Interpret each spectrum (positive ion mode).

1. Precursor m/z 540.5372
88.076   5 C4H10NO+; 102.092   2 C5H12NO+; 200.953   16; 256.264   30 C16H34NO+; 283.264   19 C18H35O2+; 284.296   20 C18H38NO+; 311.295   27 C20H39O2+; 336.928   2; 540.537   100 precursor
ID: The ion is C34H70NO3+. Confidence 0.99. RT 327 s.

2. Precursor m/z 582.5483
79.055   6 C6H7+; 81.070   12 C6H9+; 83.086   5 C6H11+; 93.070   7 C7H9+; 95.086   11 C7H11+; 97.102   4 C7H13+; 107.086   5 C8H11+; 109.102   5 C8H13+; 121.102   13 C9H13+; 135.117   8 C10H15+; 264.270   16 C18H34N+; 282.280   30 C18H36NO+; 300.290   12 C18H38NO2+; 546.526   9 C36H68NO2+ loss of 2 H2O; 564.537   100 C36H70NO3+ loss of H2O; 582.547   11 precursor
ID: The ion is C36H72NO4+. Confidence 1.00. RT 329 s.

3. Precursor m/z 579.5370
71.086   35 C5H11+; 81.070   23 C6H9+; 83.086   15 C6H11+; 85.101   26 C6H13+; 95.086   31 C7H11+; 97.102   15 C7H13+; 99.117   2 C7H15+; 109.102   18 C8H13+; 111.117   5 C8H15+; 123.117   9 C9H15+; 137.133   3 C10H17+; 151.149   2 C11H19+; 253.254   9 C17H33O+; 579.537   100 precursor
ID: The ion is C37H71O4+. Confidence 0.99. RT 330 s.

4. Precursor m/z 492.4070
85.102   13 C6H13+; 102.128   100; 107.050   82 C7H7O+; 149.060   63 C9H9O2+; 163.113   9 C11H15O+; 167.071   21 C9H11O3+; 419.351   5
ID: The ion is C30H54NO4+. Confidence 0.92. RT 335 s.

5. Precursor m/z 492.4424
85.101   10 C6H13+; 102.128   100; 107.050   34 C7H7O+; 149.060   26 C9H9O2+; 163.112   5 C11H15O+; 167.071   7 C9H11O3+
ID: The ion is C31H58NO3+. Confidence 0.94. RT 336 s.

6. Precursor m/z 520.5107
252.270   11 C17H34N+; 264.270   100 C18H34N+; 282.280   12 C18H36NO+; 520.510   8 precursor
ID: ceramide; Cer 18:1;O2/16:0; C34H67NO3; [M+H-H2O]+. RT 343 s.

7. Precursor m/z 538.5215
252.270   8 C17H34N+; 264.270   100 C18H34N+; 282.280   12 C18H36NO+; 520.510   13 C34H66NO2+ loss of H2O
ID: Fragments are those of a ceramide. Mass fits Cer 18:1;O2/16:0, C34H67NO3, as [M+H]+. RT 344 s.

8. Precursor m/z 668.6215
283.264   100 C18H35O2+; 311.296   97 C20H39O2+; 668.622   65 precursor
ID: Ion formula probably C41H82NO5+. Confidence 0.87. RT 357 s.

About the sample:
Species: Homo sapiens
Mass spectrometer: Thermo Q Exactive Plus Orbitrap
Study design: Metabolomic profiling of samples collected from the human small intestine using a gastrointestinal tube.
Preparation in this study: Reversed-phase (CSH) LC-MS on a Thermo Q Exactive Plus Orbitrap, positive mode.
Title: ST001794 GI tube dataset CSHpos
